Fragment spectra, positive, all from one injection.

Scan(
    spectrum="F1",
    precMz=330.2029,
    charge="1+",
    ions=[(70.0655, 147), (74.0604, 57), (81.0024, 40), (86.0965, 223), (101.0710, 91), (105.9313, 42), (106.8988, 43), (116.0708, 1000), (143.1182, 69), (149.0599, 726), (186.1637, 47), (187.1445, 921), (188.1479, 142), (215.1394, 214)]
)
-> C15H28N3O5+; most likely C15H27N3O5 as [M+H]+. No structure assigned. (p = 1.00). tR 110 s.
Chance of each structure for C15H27N3O5 [M+H]+: Thr-Ile-Pro, CCC(C)C(NC(=O)C(N)C(C)O)C(=O)N1CCCC1C(=O)O, p=0.08 | Thr-Leu-Pro, CC(C)CC(NC(=O)C(N)C(C)O)C(=O)N1CCCC1C(=O)O, p=0.04 | none of these, p=0.88
Annotated peaks: m/z 70.0655 C4H8N+ | m/z 74.0604 C3H8NO+ | m/z 86.0965 C5H12N+ | m/z 101.0710 C4H9N2O+ | m/z 116.0708 C5H10NO2+ | m/z 143.1182 C7H15N2O+ | m/z 149.0599 C9H9O2+ | m/z 187.1445 C9H19N2O2+ | m/z 215.1394 C10H19N2O3+

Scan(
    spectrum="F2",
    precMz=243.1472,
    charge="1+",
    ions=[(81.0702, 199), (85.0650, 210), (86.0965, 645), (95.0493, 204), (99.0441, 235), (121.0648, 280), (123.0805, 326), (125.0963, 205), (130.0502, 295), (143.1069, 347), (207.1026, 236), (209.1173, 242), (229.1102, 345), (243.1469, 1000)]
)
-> C13H20N2NaO+; most likely C13H20N2O as [M+Na]+. No structure assigned. Class: Benzene and substituted derivatives. Another ion of the same compound would help confirm this. (p = 0.92). tR 117 s.
Annotated peaks: m/z 81.0702 C6H9+ | m/z 85.0650 C5H9O+ | m/z 86.0965 C5H12N+ | m/z 95.0493 C6H7O+ | m/z 121.0648 C8H9O+ | m/z 123.0805 C8H11O+ | m/z 125.0963 C8H13O+ | m/z 130.0502 C6H7N2Na+• | m/z 243.1469 precursor

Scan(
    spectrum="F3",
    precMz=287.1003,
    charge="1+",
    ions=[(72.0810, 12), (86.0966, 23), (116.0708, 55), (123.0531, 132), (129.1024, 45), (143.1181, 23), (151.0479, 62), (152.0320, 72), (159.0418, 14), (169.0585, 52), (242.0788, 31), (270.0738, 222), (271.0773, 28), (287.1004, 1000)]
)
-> Formula C13H16N2O4, ion [M+Na]+. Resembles Phenylacetylglutamine (NC(=O)CCC(NC(=O)Cc1ccccc1)C(=O)O) but not peak for peak; possibly an isomer. (Carboxylic acids and derivatives). tR 124 s.
Annotated peaks: m/z 123.0531 C4H8N2NaO+ | m/z 151.0479 C5H8N2NaO2+ | m/z 152.0320 C5H7NNaO3+ | m/z 169.0585 C5H10N2NaO3+ | m/z 270.0738 C13H13NNaO4+ | m/z 287.1004 precursor

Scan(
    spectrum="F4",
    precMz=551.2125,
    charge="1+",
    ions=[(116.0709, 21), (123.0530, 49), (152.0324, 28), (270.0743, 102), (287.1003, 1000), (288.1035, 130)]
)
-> Composition C26H32N4NaO8+; not identified further. Class: Carboxylic acids and derivatives. (p = 0.99). tR 125 s.
Annotated peaks: m/z 123.0530 C4H8N2NaO+ | m/z 270.0743 C13H13NNaO4+ | m/z 287.1003 C13H16N2NaO4+

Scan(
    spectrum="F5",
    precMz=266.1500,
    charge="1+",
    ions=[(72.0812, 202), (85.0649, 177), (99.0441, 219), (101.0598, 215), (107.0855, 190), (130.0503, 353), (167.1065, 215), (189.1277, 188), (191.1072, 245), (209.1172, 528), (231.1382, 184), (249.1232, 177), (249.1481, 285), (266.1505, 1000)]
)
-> Tentative composition C13H20N3O3+. (p = 0.57). tR 144 s.
Annotated peaks: m/z 72.0812 C4H10N+ | m/z 85.0649 C5H9O+ | m/z 99.0441 C5H7O2+ | m/z 101.0598 C5H9O2+ | m/z 107.0855 C8H11+ | m/z 130.0503 C5H8NO3+ | m/z 167.1065 C10H15O2+ | m/z 191.1072 C12H15O2+ | m/z 209.1172 C12H17O3+ | m/z 249.1232 C13H17N2O3+ | m/z 249.1481 C13H19N3O2+• | m/z 266.1505 precursor

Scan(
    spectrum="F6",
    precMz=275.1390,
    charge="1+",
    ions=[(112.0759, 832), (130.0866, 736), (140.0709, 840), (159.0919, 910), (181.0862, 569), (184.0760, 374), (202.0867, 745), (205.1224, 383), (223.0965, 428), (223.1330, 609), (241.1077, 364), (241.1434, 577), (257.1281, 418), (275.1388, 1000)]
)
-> Formula only (level 4): C15H18N2O3, [M+H]+. tR 150 s.
Annotated peaks: m/z 112.0759 C6H10NO+ | m/z 130.0866 C6H12NO2+ | m/z 140.0709 C7H10NO2+ | m/z 159.0919 C10H11N2+ | m/z 181.0862 C10H13O3+ | m/z 184.0760 C12H10NO+ | m/z 202.0867 C12H12NO2+ | m/z 205.1224 C13H17O2+ | m/z 257.1281 C15H17N2O2+ | m/z 275.1388 precursor

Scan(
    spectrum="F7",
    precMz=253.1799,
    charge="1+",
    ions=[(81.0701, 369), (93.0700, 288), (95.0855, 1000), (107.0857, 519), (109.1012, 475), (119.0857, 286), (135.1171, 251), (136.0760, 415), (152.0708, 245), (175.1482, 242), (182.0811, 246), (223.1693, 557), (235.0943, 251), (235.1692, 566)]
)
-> Composition C15H25O3+; not identified further. (p = 1.00). tR 153 s.
Annotated peaks: m/z 81.0701 C6H9+ | m/z 93.0700 C7H9+ | m/z 95.0855 C7H11+ | m/z 107.0857 C8H11+ | m/z 109.1012 C8H13+ | m/z 119.0857 C9H11+ | m/z 135.1171 C10H15+ | m/z 175.1482 C13H19+ | m/z 223.1693 C14H23O2+ | m/z 235.1692 C15H23O2+

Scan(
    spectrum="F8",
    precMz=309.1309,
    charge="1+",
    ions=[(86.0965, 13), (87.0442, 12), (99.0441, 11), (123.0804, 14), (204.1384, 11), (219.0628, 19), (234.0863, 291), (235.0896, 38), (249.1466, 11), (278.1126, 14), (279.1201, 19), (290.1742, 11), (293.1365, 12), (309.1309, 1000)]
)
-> C14H22NaO6+; most likely C14H22O6 as [M+Na]+. No structure assigned. Class: Benzene and substituted derivatives. (p = 0.95). tR 157 s.
Chance of each structure for C14H22O6 [M+Na]+: COc1cc(CCCO)cc(OC)c1OC(CO)CO, p=0.34 | none of these, p=0.66
Annotated peaks: m/z 87.0442 C4H7O2+ | m/z 123.0804 C8H11O+ | m/z 219.0628 C10H12NaO4+ | m/z 234.0863 C11H15NaO4+• | m/z 279.1201 C13H20NaO5+ | m/z 309.1309 precursor

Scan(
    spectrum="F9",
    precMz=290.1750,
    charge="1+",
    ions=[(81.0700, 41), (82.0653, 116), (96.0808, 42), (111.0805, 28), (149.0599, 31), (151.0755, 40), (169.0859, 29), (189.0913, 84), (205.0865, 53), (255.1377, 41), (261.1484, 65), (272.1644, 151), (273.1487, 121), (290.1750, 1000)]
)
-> Level 3: C17H23NO3 | [M+H]+ | COc1cc2c(cc1OC)CC(CC1CCNCC1)C2=O or isomer. tR 161 s.
Annotated peaks: m/z 82.0653 C5H8N+ | m/z 96.0808 C6H10N+ | m/z 151.0755 C9H11O2+ | m/z 189.0913 C12H13O2+ | m/z 205.0865 C12H13O3+ | m/z 255.1377 C17H19O2+ | m/z 261.1484 C16H21O3+ | m/z 272.1644 C17H22NO2+ | m/z 273.1487 C17H21O3+ | m/z 290.1750 precursor

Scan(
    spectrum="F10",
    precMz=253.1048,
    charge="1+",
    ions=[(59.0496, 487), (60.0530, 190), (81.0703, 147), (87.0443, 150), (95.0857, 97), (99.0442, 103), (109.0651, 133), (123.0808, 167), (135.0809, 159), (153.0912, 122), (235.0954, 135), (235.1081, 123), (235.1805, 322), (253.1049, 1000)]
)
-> Composition C11H18NaO5+; not identified further. Another ion of the same compound would help confirm this. (p = 0.97). tR 166 s.
Annotated peaks: m/z 59.0496 C3H7O+ | m/z 81.0703 C6H9+ | m/z 87.0443 C4H7O2+ | m/z 95.0857 C7H11+ | m/z 99.0442 C5H7O2+ | m/z 109.0651 C7H9O+ | m/z 123.0808 C8H11O+ | m/z 135.0809 C9H11O+ | m/z 153.0912 C9H13O2+ | m/z 235.0954 C11H16NaO4+ | m/z 253.1049 precursor

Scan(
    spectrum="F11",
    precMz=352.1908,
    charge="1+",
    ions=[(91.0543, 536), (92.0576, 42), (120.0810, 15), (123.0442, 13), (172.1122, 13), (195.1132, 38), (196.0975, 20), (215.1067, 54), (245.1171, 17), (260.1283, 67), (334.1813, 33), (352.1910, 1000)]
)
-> Composition C22H26NO3+; not identified further. (p = 1.00). tR 177 s.
Annotated peaks: m/z 91.0543 C7H7+ | m/z 215.1067 C14H15O2+ | m/z 260.1283 C15H18NO3+ | m/z 334.1813 C22H24NO2+ | m/z 352.1910 precursor

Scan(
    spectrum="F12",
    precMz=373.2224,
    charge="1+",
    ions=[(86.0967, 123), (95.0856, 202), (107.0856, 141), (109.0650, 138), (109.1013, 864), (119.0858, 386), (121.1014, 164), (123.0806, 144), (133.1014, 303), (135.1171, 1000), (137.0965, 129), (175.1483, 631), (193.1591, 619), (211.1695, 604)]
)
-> C19H32O7, [M+H]+, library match (level 2). SMILES CC1=C(CCC(C)OC2OC(CO)C(O)C(O)C2O)C(C)(C)CC(=O)C1 Isomers are not excluded. tR 180 s.
Annotated peaks: m/z 95.0856 C7H11+ | m/z 107.0856 C8H11+ | m/z 109.0650 C7H9O+ | m/z 109.1013 C8H13+ | m/z 119.0858 C9H11+ | m/z 121.1014 C9H13+ | m/z 123.0806 C8H11O+ | m/z 133.1014 C10H13+ | m/z 135.1171 C10H15+ | m/z 137.0965 C9H13O+ | m/z 175.1483 C13H19+ | m/z 193.1591 C13H21O+ | m/z 211.1695 C13H23O2+

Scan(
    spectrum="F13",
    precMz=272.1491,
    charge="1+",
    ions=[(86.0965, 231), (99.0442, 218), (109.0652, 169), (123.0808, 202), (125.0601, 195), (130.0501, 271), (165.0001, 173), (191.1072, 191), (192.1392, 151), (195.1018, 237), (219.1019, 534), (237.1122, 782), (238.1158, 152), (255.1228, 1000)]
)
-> Composition C13H22NO5+; not identified further. (p = 0.90). tR 182 s.
Annotated peaks: m/z 99.0442 C5H7O2+ | m/z 109.0652 C7H9O+ | m/z 123.0808 C8H11O+ | m/z 125.0601 C7H9O2+ | m/z 191.1072 C12H15O2+ | m/z 192.1392 C12H18NO+ | m/z 195.1018 C11H15O3+ | m/z 219.1019 C13H15O3+ | m/z 237.1122 C13H17O4+ | m/z 255.1228 C13H19O5+

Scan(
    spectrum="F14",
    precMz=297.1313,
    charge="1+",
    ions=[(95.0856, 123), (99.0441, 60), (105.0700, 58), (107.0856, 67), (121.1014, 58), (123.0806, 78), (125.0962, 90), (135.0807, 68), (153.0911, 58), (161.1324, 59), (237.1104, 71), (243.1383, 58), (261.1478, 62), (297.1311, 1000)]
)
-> Composition C13H22NaO6+; not identified further. Another ion of the same compound would help confirm this. (p = 0.95). tR 184 s.
Annotated peaks: m/z 95.0856 C7H11+ | m/z 99.0441 C5H7O2+ | m/z 105.0700 C8H9+ | m/z 107.0856 C8H11+ | m/z 121.1014 C9H13+ | m/z 123.0806 C8H11O+ | m/z 125.0962 C8H13O+ | m/z 135.0807 C9H11O+ | m/z 153.0911 C9H13O2+ | m/z 161.1324 C12H17+ | m/z 237.1104 C11H18NaO4+ | m/z 297.1311 precursor

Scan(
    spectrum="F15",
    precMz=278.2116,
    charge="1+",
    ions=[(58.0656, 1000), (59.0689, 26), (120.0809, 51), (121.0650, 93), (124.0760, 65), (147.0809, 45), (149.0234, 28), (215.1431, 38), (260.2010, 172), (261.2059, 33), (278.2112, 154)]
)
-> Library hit: Venlafaxine; C17H27NO2; [M+H]+; COc1ccc(C(CN(C)C)C2(O)CCCCC2)cc1. Could also be Zenidolol (Cc1ccc(OCC(O)C(C)NC(C)C)c2c1CCC2). Class: Phenol ethers. tR 186 s.
Annotated peaks: m/z 58.0656 C3H8N+ | m/z 121.0650 C8H9O+ | m/z 147.0809 C10H11O+ | m/z 215.1431 C15H19O+ | m/z 260.2010 C17H26NO+ | m/z 278.2112 precursor

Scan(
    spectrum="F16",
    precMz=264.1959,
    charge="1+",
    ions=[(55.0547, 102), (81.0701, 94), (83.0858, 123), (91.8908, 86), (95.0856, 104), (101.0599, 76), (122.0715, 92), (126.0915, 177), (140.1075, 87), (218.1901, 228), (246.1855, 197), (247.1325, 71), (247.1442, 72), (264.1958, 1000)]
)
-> Composition C16H26NO2+; not identified further. (p = 0.98). tR 213 s.
Annotated peaks: m/z 55.0547 C4H7+ | m/z 81.0701 C6H9+ | m/z 83.0858 C6H11+ | m/z 95.0856 C7H11+ | m/z 101.0599 C5H9O2+ | m/z 126.0915 C7H12NO+ | m/z 140.1075 C8H14NO+ | m/z 218.1901 C15H24N+ | m/z 246.1855 C16H24NO+ | m/z 264.1958 precursor

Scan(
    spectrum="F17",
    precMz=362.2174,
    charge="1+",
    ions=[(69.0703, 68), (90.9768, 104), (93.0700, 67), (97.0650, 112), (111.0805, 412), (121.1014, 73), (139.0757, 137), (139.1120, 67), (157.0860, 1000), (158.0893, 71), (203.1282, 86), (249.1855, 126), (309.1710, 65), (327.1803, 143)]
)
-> C17H32NO7+; most likely C17H28O7 as [M+NH4]+. No structure assigned. (p = 0.94). tR 225 s.
Chance of each structure for C17H28O7 [M+NH4]+: Monic acid A, CC(=CC(=O)O)CC1OCC(CC2OC2C(C)C(C)O)C(O)C1O, p=0.28 | none of these, p=0.72
Annotated peaks: m/z 69.0703 C5H9+ | m/z 93.0700 C7H9+ | m/z 97.0650 C6H9O+ | m/z 111.0805 C7H11O+ | m/z 121.1014 C9H13+ | m/z 139.0757 C8H11O2+ | m/z 139.1120 C9H15O+ | m/z 157.0860 C8H13O3+ | m/z 203.1282 C10H19O4+ | m/z 249.1855 C16H25O2+ | m/z 309.1710 C17H25O5+ | m/z 327.1803 C17H27O6+

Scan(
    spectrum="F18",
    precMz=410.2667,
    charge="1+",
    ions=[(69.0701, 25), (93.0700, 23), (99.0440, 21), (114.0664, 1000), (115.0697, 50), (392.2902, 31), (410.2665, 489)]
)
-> No annotation. tR 257 s.

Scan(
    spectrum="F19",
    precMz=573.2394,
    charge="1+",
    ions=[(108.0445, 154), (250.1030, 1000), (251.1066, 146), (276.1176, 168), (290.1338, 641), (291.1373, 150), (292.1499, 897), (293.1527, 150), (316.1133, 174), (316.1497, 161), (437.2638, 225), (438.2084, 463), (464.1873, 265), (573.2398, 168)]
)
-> C33H34FN2O6+; most likely C33H33FN2O6 as [M+H]+. No structure assigned. (p = 0.97). tR 277 s.
Annotated peaks: m/z 108.0445 C6H6NO+ | m/z 250.1030 C17H13FN+ | m/z 290.1338 C20H17FN+ | m/z 292.1499 C20H19FN+ | m/z 316.1497 C22H19FN+ | m/z 437.2638 C32H34F+ | m/z 573.2398 precursor

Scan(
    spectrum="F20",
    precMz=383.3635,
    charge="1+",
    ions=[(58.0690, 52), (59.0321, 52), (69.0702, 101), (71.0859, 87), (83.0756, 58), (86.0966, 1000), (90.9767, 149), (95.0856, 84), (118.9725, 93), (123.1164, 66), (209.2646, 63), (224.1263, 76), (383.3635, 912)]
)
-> Composition C23H47N2O2+; not identified further. (p = 0.93). tR 288 s.
Annotated peaks: m/z 69.0702 C5H9+ | m/z 71.0859 C5H11+ | m/z 86.0966 C5H12N+ | m/z 95.0856 C7H11+ | m/z 123.1164 C9H15+ | m/z 383.3635 precursor

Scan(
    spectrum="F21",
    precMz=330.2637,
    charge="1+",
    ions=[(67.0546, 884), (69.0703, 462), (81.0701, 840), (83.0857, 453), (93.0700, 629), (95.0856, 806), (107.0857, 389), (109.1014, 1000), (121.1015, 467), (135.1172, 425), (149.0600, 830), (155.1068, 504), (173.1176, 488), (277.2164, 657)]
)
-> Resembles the [M+NH4]+ spectrum of Protolichesterinic acid (C=C1C(=O)OC(CCCCCCCCCCCCC)C1C(=O)O, m/z 342.2639); the precursor differs by -C. Ion C18H36NO4+, neutral C18H32O4. Treat the relationship as a lead only. tR 291 s.
Annotated peaks: m/z 67.0546 C5H7+ | m/z 69.0703 C5H9+ | m/z 81.0701 C6H9+ | m/z 83.0857 C6H11+ | m/z 93.0700 C7H9+ | m/z 95.0856 C7H11+ | m/z 107.0857 C8H11+ | m/z 109.1014 C8H13+ | m/z 121.1015 C9H13+ | m/z 135.1172 C10H15+ | m/z 149.0600 C9H9O2+ | m/z 277.2164 C18H29O2+

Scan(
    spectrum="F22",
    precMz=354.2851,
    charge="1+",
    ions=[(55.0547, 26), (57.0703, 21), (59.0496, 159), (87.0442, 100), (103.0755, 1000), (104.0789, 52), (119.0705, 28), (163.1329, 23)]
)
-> C17H40NO6+; most likely C17H36O6 as [M+NH4]+. No structure assigned. Class: Organooxygen compounds. (p = 0.95). tR 299 s.
Chance of each structure for C17H36O6 [M+NH4]+: CCCCOCCOCCOCOCCOCCOCCCC, p=0.42 | none of these, p=0.58
Annotated peaks: m/z 59.0496 C3H7O+ | m/z 87.0442 C4H7O2+ | m/z 103.0755 C5H11O2+

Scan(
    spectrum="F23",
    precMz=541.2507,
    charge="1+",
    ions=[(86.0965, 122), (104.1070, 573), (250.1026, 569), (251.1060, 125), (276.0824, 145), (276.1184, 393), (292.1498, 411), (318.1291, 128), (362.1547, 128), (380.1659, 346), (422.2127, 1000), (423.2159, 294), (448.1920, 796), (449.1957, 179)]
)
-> Composition C33H34FN2O4+; not identified further. Class: Pyrroles. (p = 1.00). tR 308 s.
Annotated peaks: m/z 86.0965 C5H12N+ | m/z 104.1070 C5H14NO+ | m/z 250.1026 C17H13FN+ | m/z 276.0824 C18H11FNO+ | m/z 276.1184 C19H15FN+ | m/z 292.1498 C20H19FN+

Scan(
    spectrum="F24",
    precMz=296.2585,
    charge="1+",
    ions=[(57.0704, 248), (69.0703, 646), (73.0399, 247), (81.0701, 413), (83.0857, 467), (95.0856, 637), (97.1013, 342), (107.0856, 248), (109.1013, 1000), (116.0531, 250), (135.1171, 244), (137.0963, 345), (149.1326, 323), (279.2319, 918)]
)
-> Composition C18H34NO2+; not identified further. (p = 0.99). tR 322 s.
Annotated peaks: m/z 57.0704 C4H9+ | m/z 69.0703 C5H9+ | m/z 81.0701 C6H9+ | m/z 83.0857 C6H11+ | m/z 95.0856 C7H11+ | m/z 97.1013 C7H13+ | m/z 107.0856 C8H11+ | m/z 109.1013 C8H13+ | m/z 135.1171 C10H15+ | m/z 137.0963 C9H13O+ | m/z 149.1326 C11H17+ | m/z 279.2319 C18H31O2+

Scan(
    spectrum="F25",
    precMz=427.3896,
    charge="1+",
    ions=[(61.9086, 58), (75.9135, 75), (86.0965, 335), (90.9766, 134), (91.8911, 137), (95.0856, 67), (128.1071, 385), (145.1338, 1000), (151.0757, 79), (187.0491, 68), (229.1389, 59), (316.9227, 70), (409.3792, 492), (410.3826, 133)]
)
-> C25H51N2O3+; most likely C25H50N2O3 as [M+H]+. No structure assigned. (p = 0.97). tR 323 s.
Chance of each structure for C25H50N2O3 [M+H]+: CCCCCCC(O)CCCCCCCCCCC(=O)NCCCCCNC(C)=O (in silico), p=0.13 | none of these, p=0.87
Annotated peaks: m/z 86.0965 C5H12N+ | m/z 95.0856 C7H11+ | m/z 128.1071 C7H14NO+ | m/z 145.1338 C7H17N2O+ | m/z 151.0757 C9H11O2+ | m/z 409.3792 C25H49N2O2+

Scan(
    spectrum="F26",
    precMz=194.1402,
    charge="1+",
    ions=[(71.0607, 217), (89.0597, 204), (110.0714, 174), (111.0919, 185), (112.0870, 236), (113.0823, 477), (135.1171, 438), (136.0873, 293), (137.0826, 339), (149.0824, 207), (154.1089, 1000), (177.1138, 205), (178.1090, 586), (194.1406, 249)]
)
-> Tentative composition C9H16N5+. (p = 0.57). tR 464 s.
Annotated peaks: m/z 71.0607 C3H7N2+ | m/z 110.0714 C5H8N3+ | m/z 111.0919 C6H11N2+ | m/z 112.0870 C5H10N3+ | m/z 113.0823 C4H9N4+ | m/z 136.0873 C7H10N3+ | m/z 137.0826 C6H9N4+ | m/z 149.0824 C7H9N4+ | m/z 154.1089 C6H12N5+ | m/z 178.1090 C8H12N5+ | m/z 194.1406 precursor

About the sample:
Organism: Homo sapiens
Acquired on: Q Exactive
Study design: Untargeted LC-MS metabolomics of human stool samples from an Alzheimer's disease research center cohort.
Material: stool
Data set: U19 Stanford ADRC Samples
Repository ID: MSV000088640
